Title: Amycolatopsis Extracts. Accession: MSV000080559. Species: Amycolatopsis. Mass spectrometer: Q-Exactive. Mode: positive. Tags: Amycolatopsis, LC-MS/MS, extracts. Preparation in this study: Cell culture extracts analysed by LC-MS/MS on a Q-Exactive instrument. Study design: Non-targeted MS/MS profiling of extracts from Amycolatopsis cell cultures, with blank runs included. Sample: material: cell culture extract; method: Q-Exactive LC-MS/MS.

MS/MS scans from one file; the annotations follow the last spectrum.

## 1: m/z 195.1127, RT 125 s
strong (>30%): 149.108 [C9H13N2+ loss of CH2O2] 177.103 [C10H13N2O+ loss of H2O] 195.113 [C10H15N2O2+ precursor]
medium (5-30%): 123.092 [C7H11N2+ loss of C3H4O2] 177.164
## 2: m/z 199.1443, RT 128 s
strong (>30%): 126.128 [C8H16N+ loss of C2H3NO2] 171.149 [C9H19N2O+ loss of CO] 199.144 [C10H19N2O2+ precursor]
medium (5-30%): 100.076 [C5H10NO+ loss of C5H9NO] 106.992 111.117 [C8H15+ loss of C2H4N2O2] 125.003 154.123 [C9H16NO+ loss of CH3NO] 158.003 176.014 181.076
weak (<5%): 86.097 [C5H12N+ loss of C5H7NO2]
## 3: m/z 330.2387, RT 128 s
strong (>30%): 86.097 [C5H12N+] 171.149 [C9H19N2O+ loss of C7H13NO3] 185.165 [C10H21N2O+ loss of C6H11NO3] 199.144 [C10H19N2O2+ loss of C6H13NO2]
medium (5-30%): 213.160 [C11H21N2O2+ loss of C5H11NO2] 231.171 [C11H23N2O3+ loss of C5H9NO]
## 4: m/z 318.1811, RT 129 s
strong (>30%): 259.144 [C15H19N2O2+ loss of C2H5NO] 276.170 [C15H22N3O2+ loss of C2H2O] 318.181 [C17H24N3O3+ precursor]
medium (5-30%): 84.081 [C5H10N+] 120.081 [C8H10N+ loss of C9H14N2O3] 126.091 [C7H12NO+ loss of C10H12N2O2] 175.087 [C10H11N2O+ loss of C7H13NO2] 203.082 [C11H11N2O2+ loss of C6H13NO] 231.149 [C14H19N2O+ loss of C3H5NO2] 258.160 [C15H20N3O+ loss of C2H4O2] 303.076
weak (<5%): 91.054 [C7H7+] 112.076 [C6H10NO+] 129.102 [C6H13N2O+ loss of C11H11NO2]
## 5: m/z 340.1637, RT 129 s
strong (>30%): 340.164 [C17H23N3NaO3+ precursor]
medium (5-30%): 167.154 [C10H19N2+ loss of C7H4NNaO3] 195.149 [C11H19N2O+ loss of C6H4NNaO2] 223.144 [C12H19N2O2+ loss of C5H4NNaO] 236.128 [C13H18NO3+ loss of C4H5N2Na]
weak (<5%): 84.081 [C5H10N+] 86.097 [C5H12N+] 98.097 [C6H12N+] 141.102 [C7H13N2O+ loss of C10H10NNaO2] 153.139 [C9H17N2+ loss of C8H6NNaO3] 165.055 [C9H9O3+ loss of C8H14N3Na] 178.159 [C12H20N+ loss of C5H3N2NaO3] 181.133 [C10H17N2O+ loss of C7H6NNaO2] 187.108 [C8H15N2O3+ loss of C9H8NNa] 190.123 [C12H16NO+ loss of C5H7N2NaO2] 209.129 [C11H17N2O2+ loss of C6H6NNaO] 215.082 [C12H11N2O2+ loss of C5H12NNaO] 243.170

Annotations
1 (195.1127): The ion is C10H15N2O2+. Confidence 0.99.
2 (199.1443): The ion is C10H19N2O2+.
Possible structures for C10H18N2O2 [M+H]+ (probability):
  0.39 3,6-Diisopropylpiperazine-2,5-dione, CC(C)C1NC(=O)C(C(C)C)NC1=O
  0.04 3-ethyl-3-methyl-6-propan-2-ylpiperazine-2,5-dione, CCC1(C)NC(=O)C(C(C)C)NC1=O
  0.03 3-propan-2-yl-6-propylpiperazine-2,5-dione, CCCC1NC(=O)C(C(C)C)NC1=O
  0.54 other
3 (330.2387): C16H32N3O4+; most likely C16H31N3O4 as [M+H]+. No structure assigned. Confidence 1.00.
Possible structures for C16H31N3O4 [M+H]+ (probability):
  0.23 Val-Val-Ile, CCC(C)C(NC(=O)C(NC(=O)C(N)C(C)C)C(C)C)C(=O)O
  0.16 Val-Val-Leu, CC(C)CC(NC(=O)C(NC(=O)C(N)C(C)C)C(C)C)C(=O)O
  0.61 other
4 (318.1811): The ion is C17H24N3O3+. Class: Carboxylic acids and derivatives.
5 (340.1637): C17H23N3NaO3+; most likely C17H23N3O3 as [M+Na]+. No structure assigned. Another ion of the same compound would help confirm this.
